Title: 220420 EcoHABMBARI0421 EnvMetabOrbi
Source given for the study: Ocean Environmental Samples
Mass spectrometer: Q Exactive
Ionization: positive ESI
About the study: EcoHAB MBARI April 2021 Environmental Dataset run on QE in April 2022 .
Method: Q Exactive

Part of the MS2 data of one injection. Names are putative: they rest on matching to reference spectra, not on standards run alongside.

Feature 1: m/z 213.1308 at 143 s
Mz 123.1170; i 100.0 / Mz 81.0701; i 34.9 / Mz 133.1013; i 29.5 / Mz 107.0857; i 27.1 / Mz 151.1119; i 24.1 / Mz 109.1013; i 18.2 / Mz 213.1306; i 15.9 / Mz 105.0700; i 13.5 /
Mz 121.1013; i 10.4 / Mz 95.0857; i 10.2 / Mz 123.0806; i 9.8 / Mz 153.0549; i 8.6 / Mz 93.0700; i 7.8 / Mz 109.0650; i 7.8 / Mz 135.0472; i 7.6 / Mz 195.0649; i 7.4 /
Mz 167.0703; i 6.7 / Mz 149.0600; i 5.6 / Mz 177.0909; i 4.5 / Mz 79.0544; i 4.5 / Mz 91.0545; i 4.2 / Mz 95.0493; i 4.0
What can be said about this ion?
Composition C12H21OS+; not identified further. Estimated probability 0.99.
Possible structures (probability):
- S-ethyl (2E)-3,7-dimethylocta-2,6-dienethioate, CCSC(=O)C=C(C)CCC=C(C)C as [M+H]+: 0.08
- C[S+](C)C1C(=O)C2(C)CCC1C2(C)C as [M]+ (in silico): 0.03
- other: 0.89

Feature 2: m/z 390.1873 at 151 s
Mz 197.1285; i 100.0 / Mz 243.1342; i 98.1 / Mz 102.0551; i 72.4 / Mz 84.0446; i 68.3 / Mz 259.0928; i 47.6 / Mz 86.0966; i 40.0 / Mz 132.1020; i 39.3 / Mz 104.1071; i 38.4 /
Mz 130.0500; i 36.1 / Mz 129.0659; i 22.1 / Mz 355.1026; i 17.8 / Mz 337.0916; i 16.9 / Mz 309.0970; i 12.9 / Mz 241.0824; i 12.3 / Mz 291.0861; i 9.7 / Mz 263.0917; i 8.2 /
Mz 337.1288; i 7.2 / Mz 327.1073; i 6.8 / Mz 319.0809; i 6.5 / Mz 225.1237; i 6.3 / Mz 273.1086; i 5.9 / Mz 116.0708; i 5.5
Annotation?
C16H28N3O8+; most likely C16H27N3O8 as [M+H]+. No structure assigned. Estimated probability 0.97.

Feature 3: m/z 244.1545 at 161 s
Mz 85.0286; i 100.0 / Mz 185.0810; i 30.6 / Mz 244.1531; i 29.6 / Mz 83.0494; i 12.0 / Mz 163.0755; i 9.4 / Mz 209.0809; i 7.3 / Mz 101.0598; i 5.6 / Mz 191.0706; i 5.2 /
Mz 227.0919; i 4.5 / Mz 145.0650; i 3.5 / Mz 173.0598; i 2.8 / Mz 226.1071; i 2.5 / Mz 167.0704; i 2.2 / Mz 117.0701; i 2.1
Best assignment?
Fragment formulas: 185.0810 C9H13O4+, 163.0755 C10H11O2+, 101.0598 C5H9O2+, 85.0286 C4H5O2+, 83.0494 C5H7O+. acylcarnitine; CAR 5:1; C12H21NO4; [M+H]+.

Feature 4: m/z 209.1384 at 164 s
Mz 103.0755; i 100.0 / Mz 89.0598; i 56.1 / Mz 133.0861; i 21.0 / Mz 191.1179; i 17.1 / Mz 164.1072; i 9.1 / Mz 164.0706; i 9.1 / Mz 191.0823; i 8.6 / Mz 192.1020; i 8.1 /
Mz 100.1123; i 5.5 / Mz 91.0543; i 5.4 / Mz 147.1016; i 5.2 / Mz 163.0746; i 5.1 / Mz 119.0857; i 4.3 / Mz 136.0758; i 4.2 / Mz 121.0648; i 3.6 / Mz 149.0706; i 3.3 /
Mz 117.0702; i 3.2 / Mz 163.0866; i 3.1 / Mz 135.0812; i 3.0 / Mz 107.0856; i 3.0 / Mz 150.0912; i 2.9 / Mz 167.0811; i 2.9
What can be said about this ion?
Main product ions: 103.0755 C5H11O2+, 89.0598 C4H9O2+. C9H21O5+; most likely C9H20O5 as [M+H]+. No structure assigned. Estimated probability 0.98.
Possible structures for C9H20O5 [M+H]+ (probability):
- COCCOCCOCCOCCO: 0.44
- other: 0.56

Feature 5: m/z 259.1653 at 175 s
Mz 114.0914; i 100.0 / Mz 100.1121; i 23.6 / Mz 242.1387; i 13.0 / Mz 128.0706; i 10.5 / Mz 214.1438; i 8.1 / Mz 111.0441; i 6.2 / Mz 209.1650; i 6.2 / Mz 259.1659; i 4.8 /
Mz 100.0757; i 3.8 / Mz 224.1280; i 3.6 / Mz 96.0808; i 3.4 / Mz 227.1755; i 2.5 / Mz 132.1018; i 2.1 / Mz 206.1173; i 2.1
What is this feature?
C12H23N2O4+; most likely C12H22N2O4 as [M+H]+. No structure assigned. Class: Fatty Acyls. Estimated probability 0.96.
Possible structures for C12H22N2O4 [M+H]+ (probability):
- NC(=O)CCCCC(=O)NCCCCCC(=O)O (in silico): 0.11
- other: 0.89

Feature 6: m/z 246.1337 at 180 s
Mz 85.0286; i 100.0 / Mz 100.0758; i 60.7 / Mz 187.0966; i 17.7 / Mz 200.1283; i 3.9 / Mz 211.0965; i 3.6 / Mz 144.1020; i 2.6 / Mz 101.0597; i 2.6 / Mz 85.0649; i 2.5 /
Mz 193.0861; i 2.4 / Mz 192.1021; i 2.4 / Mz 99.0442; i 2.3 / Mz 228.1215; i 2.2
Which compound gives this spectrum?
Main product ions: 187.0966 C9H15O4+, 100.0758 C5H10NO+, 85.0286 C4H5O2+. [M+H]+ of CAR 4:1;O, C11H19NO5 (rule-based lipid annotation).

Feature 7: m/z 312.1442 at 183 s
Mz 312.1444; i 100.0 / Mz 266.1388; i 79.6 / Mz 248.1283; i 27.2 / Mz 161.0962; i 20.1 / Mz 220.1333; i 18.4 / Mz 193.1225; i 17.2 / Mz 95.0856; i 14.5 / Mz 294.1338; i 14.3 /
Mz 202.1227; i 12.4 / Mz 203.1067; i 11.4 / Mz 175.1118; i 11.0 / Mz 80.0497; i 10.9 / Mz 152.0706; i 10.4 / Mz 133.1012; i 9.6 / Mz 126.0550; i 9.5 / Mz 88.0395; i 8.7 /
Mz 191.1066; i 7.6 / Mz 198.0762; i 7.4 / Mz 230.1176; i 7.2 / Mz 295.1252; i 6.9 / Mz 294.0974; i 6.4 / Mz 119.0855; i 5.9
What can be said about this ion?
[M+H]+ of 3-Pyrrolidineacetic acid, 2-carboxy-4-[(1Z,3E,5R)-5-carboxy-1-methyl-1,3-hexadien-1-yl]-, (2S,3S,4S)- (C15H21NO6); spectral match. CC(=CC=CC(C)C(=O)O)C1CNC(C(=O)O)C1CC(=O)O. Class: Organic acids and derivatives / Carboxylic acids and derivatives.

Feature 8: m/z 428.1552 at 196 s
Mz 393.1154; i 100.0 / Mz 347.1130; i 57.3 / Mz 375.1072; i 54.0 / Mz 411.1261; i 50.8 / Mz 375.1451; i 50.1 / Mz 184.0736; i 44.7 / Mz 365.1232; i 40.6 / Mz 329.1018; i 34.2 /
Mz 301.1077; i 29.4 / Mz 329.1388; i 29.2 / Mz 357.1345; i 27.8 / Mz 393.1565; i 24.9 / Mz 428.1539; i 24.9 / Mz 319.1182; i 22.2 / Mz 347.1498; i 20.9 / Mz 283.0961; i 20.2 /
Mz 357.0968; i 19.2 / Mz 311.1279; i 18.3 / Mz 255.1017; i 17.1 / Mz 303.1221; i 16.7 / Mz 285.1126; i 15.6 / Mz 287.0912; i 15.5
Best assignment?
No annotation.

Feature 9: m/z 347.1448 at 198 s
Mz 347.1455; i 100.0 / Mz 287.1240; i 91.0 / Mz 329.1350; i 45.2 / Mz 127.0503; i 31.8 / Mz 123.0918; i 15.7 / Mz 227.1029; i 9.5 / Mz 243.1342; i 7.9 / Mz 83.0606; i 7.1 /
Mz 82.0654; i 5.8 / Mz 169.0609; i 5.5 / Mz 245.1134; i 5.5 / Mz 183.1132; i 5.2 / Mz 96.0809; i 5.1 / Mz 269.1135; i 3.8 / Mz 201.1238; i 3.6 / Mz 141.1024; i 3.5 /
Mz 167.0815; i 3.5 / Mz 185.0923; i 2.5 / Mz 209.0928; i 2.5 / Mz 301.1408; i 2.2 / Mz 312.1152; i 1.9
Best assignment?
Assigned ions: 329.1350 C14H21N2O7+, 287.1240 C12H19N2O6+. C14H23N2O8+; most likely C14H22N2O8 as [M+H]+. No structure assigned. Estimated probability 0.96.

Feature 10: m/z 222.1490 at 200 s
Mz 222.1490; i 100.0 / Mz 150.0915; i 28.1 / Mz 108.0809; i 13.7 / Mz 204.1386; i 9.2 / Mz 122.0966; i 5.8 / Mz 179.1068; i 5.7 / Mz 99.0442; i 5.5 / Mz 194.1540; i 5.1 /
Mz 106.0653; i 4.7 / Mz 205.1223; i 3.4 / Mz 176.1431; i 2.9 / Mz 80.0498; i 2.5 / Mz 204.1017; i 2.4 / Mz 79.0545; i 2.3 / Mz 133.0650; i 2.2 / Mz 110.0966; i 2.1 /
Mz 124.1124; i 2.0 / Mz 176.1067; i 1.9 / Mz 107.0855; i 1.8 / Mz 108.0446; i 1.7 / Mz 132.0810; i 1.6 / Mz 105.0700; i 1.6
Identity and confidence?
Composition C13H20NO2+; not identified further. Estimated probability 1.00.

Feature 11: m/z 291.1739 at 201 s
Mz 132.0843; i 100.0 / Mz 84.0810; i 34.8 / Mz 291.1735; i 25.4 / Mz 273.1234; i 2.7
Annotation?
C13H27N2O3S+; most likely C13H26N2O3S as [M+H]+. No structure assigned. Class: Carboxylic acids and derivatives. Estimated probability 1.00.

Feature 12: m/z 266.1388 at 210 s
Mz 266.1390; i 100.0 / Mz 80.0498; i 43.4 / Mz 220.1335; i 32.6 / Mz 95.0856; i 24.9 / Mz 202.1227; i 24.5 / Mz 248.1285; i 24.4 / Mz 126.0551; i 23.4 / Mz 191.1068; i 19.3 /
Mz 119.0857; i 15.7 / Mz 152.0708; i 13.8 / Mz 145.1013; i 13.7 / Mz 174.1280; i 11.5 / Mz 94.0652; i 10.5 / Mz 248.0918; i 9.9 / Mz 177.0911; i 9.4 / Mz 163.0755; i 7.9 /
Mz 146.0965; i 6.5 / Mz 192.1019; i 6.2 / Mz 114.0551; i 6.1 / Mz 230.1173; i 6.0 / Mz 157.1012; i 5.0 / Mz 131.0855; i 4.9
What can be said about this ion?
Composition C14H20NO4+; not identified further. Estimated probability 0.99.

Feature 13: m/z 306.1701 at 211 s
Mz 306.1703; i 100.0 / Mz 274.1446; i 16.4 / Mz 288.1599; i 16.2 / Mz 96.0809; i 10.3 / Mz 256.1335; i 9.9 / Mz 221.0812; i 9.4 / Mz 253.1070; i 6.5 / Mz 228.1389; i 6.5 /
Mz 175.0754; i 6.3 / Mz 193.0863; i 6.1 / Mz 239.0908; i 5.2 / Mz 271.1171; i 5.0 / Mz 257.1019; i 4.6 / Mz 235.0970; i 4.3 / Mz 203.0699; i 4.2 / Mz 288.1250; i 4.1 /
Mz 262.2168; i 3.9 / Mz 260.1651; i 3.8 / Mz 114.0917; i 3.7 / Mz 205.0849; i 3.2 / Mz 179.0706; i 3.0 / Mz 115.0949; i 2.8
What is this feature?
Fragment formulas: 288.1599 C17H22NO3+, 274.1446 C16H20NO3+. C17H24NO4+; most likely C17H23NO4 as [M+H]+. No structure assigned. Estimated probability 0.84.

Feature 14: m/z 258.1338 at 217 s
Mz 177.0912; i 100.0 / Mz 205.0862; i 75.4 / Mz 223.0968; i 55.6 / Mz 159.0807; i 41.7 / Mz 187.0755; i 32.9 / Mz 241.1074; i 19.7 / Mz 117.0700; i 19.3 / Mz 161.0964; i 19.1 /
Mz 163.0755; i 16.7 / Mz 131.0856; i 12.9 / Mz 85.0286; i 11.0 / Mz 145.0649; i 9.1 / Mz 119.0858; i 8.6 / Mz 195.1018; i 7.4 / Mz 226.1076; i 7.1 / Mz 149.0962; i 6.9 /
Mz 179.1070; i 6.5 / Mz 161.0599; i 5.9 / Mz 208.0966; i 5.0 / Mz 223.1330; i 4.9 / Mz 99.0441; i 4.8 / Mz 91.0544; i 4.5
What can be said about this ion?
Composition C12H20NO5+; not identified further. Estimated probability 1.00.

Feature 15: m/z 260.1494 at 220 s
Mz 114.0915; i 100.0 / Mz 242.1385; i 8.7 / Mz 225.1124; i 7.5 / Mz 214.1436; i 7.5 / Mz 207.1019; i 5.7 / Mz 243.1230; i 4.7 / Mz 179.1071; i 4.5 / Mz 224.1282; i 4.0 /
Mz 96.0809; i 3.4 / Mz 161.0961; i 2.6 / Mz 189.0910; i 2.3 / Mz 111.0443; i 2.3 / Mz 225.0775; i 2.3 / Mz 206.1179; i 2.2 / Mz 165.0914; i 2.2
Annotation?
Main product ions: 242.1385 C12H20NO4+, 114.0915 C6H12NO+. C12H22NO5+; most likely C12H21NO5 as [M+H]+. No structure assigned. Estimated probability 0.98.
Possible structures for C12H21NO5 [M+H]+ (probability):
- 6-(5-carboxypentylamino)-6-oxohexanoic acid, O=C(O)CCCCCNC(=O)CCCCC(=O)O: 0.18
- other: 0.82

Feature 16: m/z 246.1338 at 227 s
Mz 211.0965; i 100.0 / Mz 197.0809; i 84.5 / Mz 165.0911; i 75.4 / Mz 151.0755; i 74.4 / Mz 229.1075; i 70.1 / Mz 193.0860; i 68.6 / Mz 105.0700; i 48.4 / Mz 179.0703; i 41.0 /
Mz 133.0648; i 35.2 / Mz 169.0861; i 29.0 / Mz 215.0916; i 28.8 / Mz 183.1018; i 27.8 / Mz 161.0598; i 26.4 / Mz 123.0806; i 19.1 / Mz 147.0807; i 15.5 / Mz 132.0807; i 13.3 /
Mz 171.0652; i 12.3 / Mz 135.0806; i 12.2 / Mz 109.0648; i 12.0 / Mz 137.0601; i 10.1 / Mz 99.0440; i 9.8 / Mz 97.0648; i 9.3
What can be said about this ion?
Composition C11H20NO5+; not identified further. Estimated probability 1.00.

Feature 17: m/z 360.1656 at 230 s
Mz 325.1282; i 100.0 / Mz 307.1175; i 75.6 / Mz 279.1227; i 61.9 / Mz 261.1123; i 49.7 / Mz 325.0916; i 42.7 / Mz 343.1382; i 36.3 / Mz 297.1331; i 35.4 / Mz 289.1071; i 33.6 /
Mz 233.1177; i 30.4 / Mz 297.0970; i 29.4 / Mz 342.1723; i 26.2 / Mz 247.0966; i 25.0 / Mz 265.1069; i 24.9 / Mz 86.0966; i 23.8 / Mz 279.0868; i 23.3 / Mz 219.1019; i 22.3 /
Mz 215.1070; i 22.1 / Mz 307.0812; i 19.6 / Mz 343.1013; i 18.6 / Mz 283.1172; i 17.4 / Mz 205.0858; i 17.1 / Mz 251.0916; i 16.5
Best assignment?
Fragments: 343.1382 C16H23O8+, 325.1282 C16H21O7+, 307.1175 C16H19O6+, 297.1331 C15H21O6+, 279.1227 C15H19O5+, 261.1123 C15H17O4+. Composition C16H26NO8+; not identified further. Estimated probability 1.00.

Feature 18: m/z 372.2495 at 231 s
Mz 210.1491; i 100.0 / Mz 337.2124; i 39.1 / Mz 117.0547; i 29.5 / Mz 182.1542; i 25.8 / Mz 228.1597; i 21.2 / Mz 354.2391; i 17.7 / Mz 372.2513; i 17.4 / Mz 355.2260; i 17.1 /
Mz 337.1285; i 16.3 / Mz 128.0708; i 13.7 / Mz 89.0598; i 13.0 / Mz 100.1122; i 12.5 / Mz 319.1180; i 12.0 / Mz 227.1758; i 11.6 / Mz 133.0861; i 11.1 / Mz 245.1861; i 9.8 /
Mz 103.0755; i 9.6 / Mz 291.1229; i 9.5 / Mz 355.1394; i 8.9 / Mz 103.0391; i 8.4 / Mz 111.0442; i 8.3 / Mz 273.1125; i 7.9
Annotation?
C18H34N3O5+; most likely C18H33N3O5 as [M+H]+. No structure assigned. Estimated probability 0.82.

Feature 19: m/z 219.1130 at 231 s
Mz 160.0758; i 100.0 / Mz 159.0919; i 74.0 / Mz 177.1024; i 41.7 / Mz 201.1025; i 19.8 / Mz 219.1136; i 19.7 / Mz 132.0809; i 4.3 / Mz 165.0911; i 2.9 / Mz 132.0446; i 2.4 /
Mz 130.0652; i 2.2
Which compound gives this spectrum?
C12H15N2O2+; most likely C12H14N2O2 as [M+H]+. No structure assigned. Class: Indoles and derivatives. Estimated probability 1.00.
Possible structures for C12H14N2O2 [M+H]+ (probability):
- N-Acetylserotonin, CC(=O)NCCc1c[nH]c2ccc(O)cc12: 0.11
- 3a-acetoxyl-1,2,3,3a,8,8a-hexahydropyrrolo-[2,3-b]indol, CC(=O)OC12CCNC1Nc1ccccc12: 0.03
- other: 0.86

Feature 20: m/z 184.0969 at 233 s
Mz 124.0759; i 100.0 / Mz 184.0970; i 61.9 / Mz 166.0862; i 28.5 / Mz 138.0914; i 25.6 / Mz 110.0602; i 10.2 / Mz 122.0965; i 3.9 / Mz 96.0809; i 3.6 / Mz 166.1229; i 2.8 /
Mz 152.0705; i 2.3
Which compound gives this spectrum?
Composition C9H14NO3+; not identified further. Estimated probability 1.00.

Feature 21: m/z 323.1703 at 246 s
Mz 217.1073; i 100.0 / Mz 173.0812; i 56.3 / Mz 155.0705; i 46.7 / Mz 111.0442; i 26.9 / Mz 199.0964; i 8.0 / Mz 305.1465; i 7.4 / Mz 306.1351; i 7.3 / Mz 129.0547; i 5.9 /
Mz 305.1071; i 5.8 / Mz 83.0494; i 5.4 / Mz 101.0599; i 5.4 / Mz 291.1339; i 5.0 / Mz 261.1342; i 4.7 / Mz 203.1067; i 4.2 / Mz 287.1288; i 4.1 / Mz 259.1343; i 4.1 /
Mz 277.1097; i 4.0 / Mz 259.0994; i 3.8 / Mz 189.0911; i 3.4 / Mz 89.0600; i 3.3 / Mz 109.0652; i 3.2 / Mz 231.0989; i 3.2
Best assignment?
Composition C14H27O8+; not identified further. Estimated probability 1.00.

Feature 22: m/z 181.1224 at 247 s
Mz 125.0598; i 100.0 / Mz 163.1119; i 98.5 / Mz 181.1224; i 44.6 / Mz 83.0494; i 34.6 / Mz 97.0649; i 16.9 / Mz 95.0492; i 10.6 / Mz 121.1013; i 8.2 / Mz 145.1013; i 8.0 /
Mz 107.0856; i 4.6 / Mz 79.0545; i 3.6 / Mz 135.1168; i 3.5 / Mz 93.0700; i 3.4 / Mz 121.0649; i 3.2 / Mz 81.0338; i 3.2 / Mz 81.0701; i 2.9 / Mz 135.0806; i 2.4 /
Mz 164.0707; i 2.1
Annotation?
Assigned ions: 163.1119 C11H15O+, 125.0598 C7H9O2+, 121.1013 C9H13+, 97.0649 C6H9O+, 95.0492 C6H7O+, 83.0494 C5H7O+. C11H17O2+; most likely C11H16O2 as [M+H]+. No structure assigned. Estimated probability 0.96.
Possible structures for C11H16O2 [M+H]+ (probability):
- 3-methyl-1-(7-oxabicyclo[2.2.1]heptan-2-yl)but-2-en-1-one, CC(C)=CC(=O)C1CC2CCC1O2: 0.10
- 2,2-dimethyl-5,6,7,8-tetrahydro-3H-chromen-4-one, CC1(C)CC(=O)C2=C(CCCC2)O1: 0.06
- CC(C)=CC(=O)CC1CCCC1=O (in silico): 0.03
- other: 0.81

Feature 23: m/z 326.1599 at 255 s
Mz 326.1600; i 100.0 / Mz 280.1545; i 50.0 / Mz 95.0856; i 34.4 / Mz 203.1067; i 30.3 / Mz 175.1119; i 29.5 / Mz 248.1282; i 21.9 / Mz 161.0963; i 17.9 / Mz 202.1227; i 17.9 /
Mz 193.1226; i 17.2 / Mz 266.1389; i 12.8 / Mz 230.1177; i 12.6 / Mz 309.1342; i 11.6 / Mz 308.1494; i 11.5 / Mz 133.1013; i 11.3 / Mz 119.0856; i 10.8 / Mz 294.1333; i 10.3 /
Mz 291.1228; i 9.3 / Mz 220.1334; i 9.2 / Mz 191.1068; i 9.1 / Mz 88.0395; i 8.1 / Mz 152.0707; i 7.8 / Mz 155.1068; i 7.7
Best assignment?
Level 3: related to the [M+H]+ ion of 3-Pyrrolidineacetic acid, 2-carboxy-4-[(1Z,3E,5R)-5-carboxy-1-methyl-1,3-hexadien-1-yl]-, (2S,3S,4S)-, CC(=CC=CC(C)C(=O)O)C1CNC(C(=O)O)C1CC(=O)O, with +CH2 (+14.0157 Da). So [M+H]+ of C16H23NO6. Probably one more CH2 (methylated form or homolog); the site is not known. The formula is firmer than the structure.

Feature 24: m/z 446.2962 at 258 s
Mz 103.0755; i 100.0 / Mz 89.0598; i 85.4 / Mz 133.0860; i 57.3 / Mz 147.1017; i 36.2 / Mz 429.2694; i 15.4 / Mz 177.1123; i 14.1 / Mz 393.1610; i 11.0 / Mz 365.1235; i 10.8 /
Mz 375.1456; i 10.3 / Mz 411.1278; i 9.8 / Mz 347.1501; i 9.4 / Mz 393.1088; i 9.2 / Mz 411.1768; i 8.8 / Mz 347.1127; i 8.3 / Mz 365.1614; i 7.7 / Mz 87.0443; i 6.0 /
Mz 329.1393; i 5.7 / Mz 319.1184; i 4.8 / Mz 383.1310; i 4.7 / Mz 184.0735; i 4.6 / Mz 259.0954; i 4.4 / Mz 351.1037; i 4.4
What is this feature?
Assigned ions: 133.0860 C6H13O3+, 103.0755 C5H11O2+, 89.0598 C4H9O2+. C19H44NO10+; most likely C19H40O10 as [M+NH4]+. No structure assigned. Class: Organooxygen compounds. Estimated probability 0.99.
Possible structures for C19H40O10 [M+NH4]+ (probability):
- nonaethylene glycol monomethyl ether, COCCOCCOCCOCCOCCOCCOCCOCCOCCO: 0.25
- other: 0.75

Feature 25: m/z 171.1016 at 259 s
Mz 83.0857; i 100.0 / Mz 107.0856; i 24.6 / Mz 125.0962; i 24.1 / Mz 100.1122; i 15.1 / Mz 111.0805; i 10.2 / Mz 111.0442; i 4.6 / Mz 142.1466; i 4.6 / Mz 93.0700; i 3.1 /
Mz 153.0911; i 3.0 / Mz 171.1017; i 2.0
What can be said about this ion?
Composition C9H15O3+; not identified further. Class: Lactones. Estimated probability 1.00.
